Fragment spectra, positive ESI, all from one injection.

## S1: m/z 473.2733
{70.0659, 0.75} (C4H8N+)
{72.0816, 0.58} (C4H10N+)
{74.0609, 0.14} (C3H8NO+)
{84.0451, 0.17} (C4H6NO+)
{84.0815, 0.27} (C5H10N+)
{86.0971, 0.64} (C5H12N+)
{101.0715, 0.08} (C4H9N2O+)
{102.0555, 0.12} (C4H8NO2+)
{110.0717, 0.26} (C5H8N3+)
{116.0711, 0.46} (C5H10NO2+)
{120.0811, 0.14} (C8H10N+)
{129.0662, 0.08} (C5H9N2O2+)
{129.1026, 0.17} (C6H13N2O+)
{130.0866, 0.11} (C6H12NO2+)
{132.1022, 0.21} (C6H14NO2+)
{136.0760, 0.11} (C8H10NO+)
{141.0661, 0.14} (C6H9N2O2+)
{143.1181, 0.12} (C7H15N2O+)
{156.0766, 0.12} (C6H10N3O2+)
{157.0975, 0.16} (C7H13N2O2+)
{171.1131, 0.13} (C8H15N2O2+)
{172.0719, 0.14} (C6H10N3O3+)
{183.1131, 0.11} (C9H15N2O2+)
{186.0878, 0.23} (C7H12N3O3+)
{187.1081, 0.22} (C8H15N2O3+)
{203.1395, 0.16} (C9H19N2O3+)
{213.1237, 0.10} (C10H17N2O3+)
{215.1146, 0.40} (C8H15N4O3+)
{243.1091, 1.00} (C9H15N4O4+)
{243.1450, 0.08}
{271.1407, 0.14} (C11H19N4O4+)
{271.1769, 0.08} (C12H23N4O3+)
{297.1564, 0.18} (C13H21N4O4+)
{302.1360, 0.09} (C12H20N3O6+)
{314.1829, 0.42} (C13H24N5O4+)
{342.1778, 0.18} (C14H24N5O5+)
Result: Ion C20H37N6O7+, likely [M+H]+ of C20H36N6O7; structure open. Retention time: 8.2 min.

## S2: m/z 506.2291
{69.0707, 0.05} (C5H9+)
{70.0660, 0.14} (C4H8N+)
{72.0816, 0.08} (C4H10N+)
{74.0609, 0.06} (C3H8NO+)
{84.0451, 0.06} (C4H6NO+)
{84.0815, 0.04}
{86.0971, 1.00} (C5H12N+)
{87.0560, 0.06} (C3H7N2O+)
{87.1004, 0.08}
{102.0555, 0.22} (C4H8NO2+)
{104.0535, 0.08} (C4H10NS+)
{115.0507, 0.33} (C4H7N2O2+)
{116.0711, 0.05} (C5H10NO2+)
{130.0503, 0.10} (C5H8NO3+)
{133.0321, 0.04}
{141.0662, 0.07} (C6H9N2O2+)
{143.1181, 0.06} (C7H15N2O+)
{150.0587, 0.39} (C5H12NO2S+)
{159.0768, 0.19} (C6H11N2O3+)
{167.0819, 0.06} (C8H11N2O2+)
{171.1132, 0.31} (C8H15N2O2+)
{173.1290, 0.06} (C8H17N2O2+)
{187.0719, 0.32} (C7H11N2O4+)
{187.1076, 0.04}
{189.0875, 0.04}
{201.1239, 0.07} (C9H17N2O3+)
{213.0876, 0.06} (C9H13N2O4+)
{216.0986, 0.06} (C8H14N3O4+)
{217.0824, 0.05} (C8H13N2O5+)
{219.1343, 0.04} (C9H19N2O4+)
{228.1348, 0.31} (C10H18N3O3+)
{243.0804, 0.04}
{244.0934, 0.31} (C9H14N3O5+)
{261.0910, 0.29}
{329.1828, 0.10} (C14H25N4O5+)
{375.1342, 0.04}
Result: Ion C20H36N5O8S+, likely [M+H]+ of C20H35N5O8S; structure open. Retention time: 8.3 min.

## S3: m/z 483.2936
{70.0660, 0.14} (C4H8N+)
{72.0817, 0.08} (C4H10N+)
{84.0452, 0.03}
{84.0816, 0.06} (C5H10N+)
{86.0972, 0.12} (C5H12N+)
{110.0718, 1.00} (C5H8N3+)
{116.0712, 0.06} (C5H10NO2+)
{138.0665, 0.05} (C6H8N3O+)
{156.0773, 0.04} (C6H10N3O2+)
{166.0981, 0.09} (C8H12N3O+)
{178.1345, 0.04} (C10H16N3+)
{187.1447, 0.13} (C9H19N2O2+)
{193.1095, 0.03}
{194.0932, 0.04}
{195.0885, 0.14} (C8H11N4O2+)
{197.1291, 0.04}
{211.1199, 0.07} (C9H15N4O2+)
{215.1398, 0.07} (C10H19N2O3+)
{221.1042, 0.05} (C10H13N4O2+)
{223.1560, 0.27}
{239.1145, 0.33} (C10H15N4O3+)
{251.1509, 0.12}
{290.1621, 0.13}
{306.1935, 0.05}
{308.1982, 0.04}
{316.1779, 0.05} (C15H26NO6+)
{465.2846, 0.08} (C22H37N6O5+)
Result: Ion C22H39N6O6+, likely [M+H]+ of C22H38N6O6; structure open. Retention time: 8.4 min.

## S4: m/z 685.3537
{70.0659, 0.67} (C4H8N+)
{72.0816, 0.44} (C4H10N+)
{87.0560, 0.54} (C3H7N2O+)
{102.0555, 0.06} (C4H8NO2+)
{115.0871, 0.06} (C5H11N2O+)
{127.0870, 0.34} (C6H11N2O+)
{155.0818, 0.43} (C7H11N2O2+)
{167.0819, 0.05} (C8H11N2O2+)
{183.1134, 0.11} (C9H15N2O2+)
{184.1087, 0.09} (C8H14N3O2+)
{187.0719, 0.13} (C7H11N2O4+)
{201.1239, 0.46} (C9H17N2O3+)
{204.0985, 0.33} (C7H14N3O4+)
{211.1083, 0.11} (C10H15N2O3+)
{212.1035, 0.56} (C9H14N3O3+)
{213.0876, 0.14} (C9H13N2O4+)
{229.1186, 0.33} (C10H17N2O4+)
{230.1138, 0.07} (C9H16N3O4+)
{238.1191, 0.05} (C11H16N3O3+)
{241.1312, 0.05} (C10H17N4O3+)
{269.1253, 0.19}
{270.1090, 0.33} (C11H16N3O5+)
{283.1408, 0.06}
{284.1250, 0.33} (C12H18N3O5+)
{287.1358, 0.05}
{301.1514, 1.00}
{310.1768, 0.11} (C15H24N3O4+)
{313.1514, 0.19}
{323.1726, 0.08}
{340.1624, 0.16}
{341.1462, 0.28}
{358.1730, 0.44}
{368.1947, 0.04}
{369.1774, 0.04}
{412.2208, 0.05}
{457.2415, 0.05}
Result: Ion C29H49N8O11+, likely [M+H]+ of C29H48N8O11; structure open. Retention time: 8.2 min.

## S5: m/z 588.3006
{70.0660, 0.16} (C4H8N+)
{86.0971, 1.00} (C5H12N+)
{101.0715, 0.03}
{116.0711, 0.05} (C5H10NO2+)
{133.0611, 0.13} (C4H9N2O3+)
{171.1132, 0.15} (C8H15N2O2+)
{183.1133, 0.04} (C9H15N2O2+)
{199.1810, 0.04}
{201.1239, 0.10} (C9H17N2O3+)
{215.1396, 0.05} (C10H19N2O3+)
{217.1186, 0.03}
{228.1347, 0.07} (C10H18N3O3+)
{229.1186, 0.07} (C10H17N2O4+)
{230.0776, 0.17} (C8H12N3O5+)
{239.1760, 0.03}
{245.1138, 0.07} (C10H17N2O5+)
{246.1452, 0.06} (C10H20N3O4+)
{297.1562, 0.05}
{298.1403, 0.04}
{315.1670, 0.24}
{343.1619, 0.41}
{411.2251, 0.03}
{428.2517, 0.08}
Result: Ion C24H42N7O10+, likely [M+H]+ of C24H41N7O10; structure open. Retention time: 8.0 min.

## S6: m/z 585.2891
{70.0660, 1.00} (C4H8N+)
{72.0817, 0.10} (C4H10N+)
{74.0609, 0.03}
{84.0452, 0.03}
{84.0816, 0.08} (C5H10N+)
{86.0972, 0.10} (C5H12N+)
{110.0719, 0.10} (C5H8N3+)
{115.0872, 0.05} (C5H11N2O+)
{116.0711, 0.08} (C5H10NO2+)
{129.1028, 0.04} (C6H13N2O+)
{169.1341, 0.45} (C9H17N2O+)
{171.0770, 0.03}
{173.0926, 0.57} (C7H13N2O3+)
{197.1292, 0.15} (C10H17N2O2+)
{213.0876, 0.03}
{217.0827, 0.12} (C8H13N2O5+)
{223.1566, 0.05} (C11H19N4O+)
{271.1296, 0.06} (C12H19N2O5+)
{314.1357, 0.21} (C13H20N3O6+)
Result: Composition C25H41N6O10+; not identified further. Retention time: 8.1 min.

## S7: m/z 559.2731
{70.0660, 0.77} (C4H8N+)
{72.0817, 0.06} (C4H10N+)
{84.0816, 0.04} (C5H10N+)
{86.0971, 0.53} (C5H12N+)
{87.0560, 0.05} (C3H7N2O+)
{110.0718, 0.04} (C5H8N3+)
{116.0711, 0.09} (C5H10NO2+)
{173.1291, 0.03}
{184.0724, 0.07} (C7H10N3O3+)
{185.0563, 0.04} (C7H9N2O4+)
{199.1083, 0.06} (C9H15N2O3+)
{202.0829, 0.16} (C7H12N3O4+)
{212.0674, 0.03}
{213.0515, 0.03}
{217.1188, 1.00} (C9H17N2O4+)
{230.0777, 0.44} (C8H12N3O5+)
{234.1245, 0.08} (C12H16N3O2+)
{284.1251, 0.11} (C12H18N3O5+)
{308.1252, 0.06} (C14H18N3O5+)
{325.1517, 0.05}
{326.1353, 0.07} (C14H20N3O6+)
{343.1622, 0.11}
Result: Ion C23H39N6O10+, likely [M+H]+ of C23H38N6O10; structure open. Likely class: Polypeptides. Retention time: 8.4 min.

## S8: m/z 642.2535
{70.0659, 0.49} (C4H8N+)
{110.0717, 0.43} (C5H8N3+)
{116.0711, 0.06} (C5H10NO2+)
{138.0665, 0.04}
{156.0771, 1.00} (C6H10N3O2+)
{166.0615, 0.07} (C7H8N3O2+)
{191.1296, 0.03}
{207.1246, 0.10}
{235.1191, 1.00}
{247.1081, 0.05} (C13H15N2O3+)
{253.1298, 0.66}
{275.1034, 0.03}
Result: Composition C29H36N7O10+; not identified further. Retention time: 8.3 min.

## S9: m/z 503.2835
{70.0660, 0.18} (C4H8N+)
{72.0816, 0.11} (C4H10N+)
{74.0609, 0.04}
{84.0451, 0.07} (C4H6NO+)
{84.0816, 0.09} (C5H10N+)
{86.0971, 1.00} (C5H12N+)
{87.0560, 0.04} (C3H7N2O+)
{88.0401, 0.03}
{102.0557, 0.03}
{110.0718, 0.09} (C5H8N3+)
{116.0711, 0.10} (C5H10NO2+)
{126.0554, 0.03}
{129.1027, 0.05} (C6H13N2O+)
{136.0761, 0.06} (C8H10NO+)
{143.1183, 0.17} (C7H15N2O+)
{156.0771, 0.04}
{171.1132, 0.18} (C8H15N2O2+)
{172.0719, 0.04} (C6H10N3O3+)
{183.1134, 0.04} (C9H15N2O2+)
{187.1083, 0.05} (C8H15N2O3+)
{187.1446, 0.05} (C9H19N2O2+)
{200.1400, 0.08} (C9H18N3O2+)
{201.1240, 0.04}
{209.1407, 0.07} (C10H17N4O+)
{219.1345, 0.07} (C9H19N2O4+)
{228.1349, 0.18} (C10H18N3O3+)
{237.1355, 0.05}
{239.1754, 0.08}
{240.1346, 0.05} (C11H18N3O3+)
{257.1614, 0.72} (C11H21N4O3+)
{285.1565, 0.95}
{353.2190, 0.07}
{370.2456, 0.50}
{372.1893, 0.03}
{373.0854, 0.03}
{398.2406, 0.07} (C18H32N5O5+)
Result: Ion C21H39N6O8+, likely [M+H]+ of C21H38N6O8; structure open. Retention time: 8.1 min.

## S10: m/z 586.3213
{70.0660, 1.00} (C4H8N+)
{72.0817, 0.12} (C4H10N+)
{84.0452, 0.05} (C4H6NO+)
{84.0816, 0.08} (C5H10N+)
{86.0972, 0.13} (C5H12N+)
{110.0719, 0.18} (C5H8N3+)
{115.0872, 0.06} (C5H11N2O+)
{116.0712, 0.10} (C5H10NO2+)
{127.0871, 0.10} (C6H11N2O+)
{129.1027, 0.05} (C6H13N2O+)
{136.0761, 0.06} (C8H10NO+)
{155.0819, 0.26} (C7H11N2O2+)
{159.0770, 0.09} (C6H11N2O3+)
{195.0887, 0.24} (C8H11N4O2+)
{212.1037, 0.49} (C9H14N3O3+)
{217.1187, 0.05} (C9H17N2O4+)
{258.1458, 0.09} (C11H20N3O4+)
{269.1256, 0.17}
{280.1661, 0.07} (C14H22N3O3+)
{283.1775, 0.06}
{285.1569, 0.05}
{290.1620, 0.15}
{295.1411, 0.20}
{308.1725, 0.12}
{313.1518, 0.19}
{315.1673, 0.11}
{335.1360, 0.10}
{340.1989, 0.12}
{352.1623, 0.15}
{353.1457, 0.05}
{370.1726, 0.06} (C15H24N5O6+)
{412.2203, 0.21} (C18H30N5O6+)
{430.2312, 0.32} (C18H32N5O7+)
{451.2316, 0.07} (C20H31N6O6+)
{469.2422, 0.12} (C20H33N6O7+)
{487.2535, 0.07} (C20H35N6O8+)
Result: Ion C25H44N7O9+, likely [M+H]+ of C25H43N7O9; structure open. Retention time: 8.2 min.

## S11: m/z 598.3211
{86.0971, 0.24} (C5H12N+)
{101.0715, 0.09} (C4H9N2O+)
{110.0718, 0.10} (C5H8N3+)
{116.0711, 0.12} (C5H10NO2+)
{117.0663, 0.09} (C4H9N2O2+)
{155.0817, 0.31} (C7H11N2O2+)
{155.1180, 0.10} (C8H15N2O+)
{173.1288, 0.16} (C8H17N2O2+)
{199.1080, 0.10} (C9H15N2O3+)
{201.1239, 0.12} (C9H17N2O3+)
{209.0925, 0.11} (C10H13N2O3+)
{217.1186, 1.00} (C9H17N2O4+)
{224.1033, 0.37} (C10H14N3O3+)
{226.1189, 0.44} (C10H16N3O3+)
{227.1028, 0.53} (C10H15N2O4+)
{231.0623, 0.10} (C8H11N2O6+)
{240.1346, 0.09} (C11H18N3O3+)
{242.1135, 0.76} (C8H14N6O3+•)
{242.1501, 0.21}
{244.1296, 0.09} (C10H18N3O4+)
{259.0573, 0.11} (C9H11N2O7+)
{309.1925, 0.25}
{325.1520, 0.10}
{327.2032, 0.56}
{335.1354, 0.29}
{337.1875, 0.38}
{353.1459, 0.23}
{355.1980, 0.37}
{372.2248, 0.28}
{420.2248, 0.15}
{447.2362, 0.11}
{448.2202, 0.08} (C21H30N5O6+)
{455.2625, 0.09} (C20H35N6O6+)
{465.2467, 0.17} (C21H33N6O6+)
{483.2574, 0.38} (C21H35N6O7+)
{598.3233, 0.11} (precursor)
Result: Ion C26H44N7O9+, likely [M+H]+ of C26H43N7O9; structure open. Retention time: 8.2 min.

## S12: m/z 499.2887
{70.0660, 0.31} (C4H8N+)
{72.0816, 0.53} (C4H10N+)
{74.0609, 0.03}
{84.0451, 0.05} (C4H6NO+)
{84.0816, 0.09} (C5H10N+)
{86.0972, 0.13} (C5H12N+)
{102.0555, 0.03}
{110.0719, 0.09} (C5H8N3+)
{116.0711, 0.26} (C5H10NO2+)
{129.1027, 0.08} (C6H13N2O+)
{141.0662, 0.04} (C6H9N2O2+)
{143.1183, 0.05} (C7H15N2O+)
{156.0769, 0.04}
{157.0977, 0.07} (C7H13N2O2+)
{158.0927, 0.03}
{169.0974, 0.03}
{171.1134, 0.03}
{171.1496, 0.06} (C9H19N2O+)
{183.1135, 0.08} (C9H15N2O2+)
{186.0879, 0.34} (C7H12N3O3+)
{199.1449, 0.04} (C10H19N2O2+)
{211.1446, 0.06} (C11H19N2O2+)
{214.1192, 0.38} (C9H16N3O3+)
{215.1396, 0.12} (C10H19N2O3+)
{225.1602, 0.03}
{240.1349, 0.13} (C11H18N3O3+)
{257.1614, 0.94} (C11H21N4O3+)
{268.1663, 0.06} (C13H22N3O3+)
{285.1565, 1.00} (C12H21N4O4+)
{311.2086, 0.08}
{339.2036, 0.17} (C16H27N4O4+)
{356.2302, 0.18} (C16H30N5O4+)
Result: Ion C22H39N6O7+, likely [M+H]+ of C22H38N6O7; structure open. Retention time: 8.2 min.

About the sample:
Species: Mus musculus
Acquired on: Q-Exactive
Study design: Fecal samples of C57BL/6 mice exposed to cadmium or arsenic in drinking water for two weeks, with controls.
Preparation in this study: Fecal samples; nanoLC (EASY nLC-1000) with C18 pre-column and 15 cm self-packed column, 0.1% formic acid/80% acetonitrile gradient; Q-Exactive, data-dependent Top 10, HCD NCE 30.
Method: nanoLC Q-Exactive positive DDA
Strain: C57BL/6
Time: 2 weeks exposure
Medium: drinking water
Material: feces
Study: Fecal samples of mice exposed to heavy metals
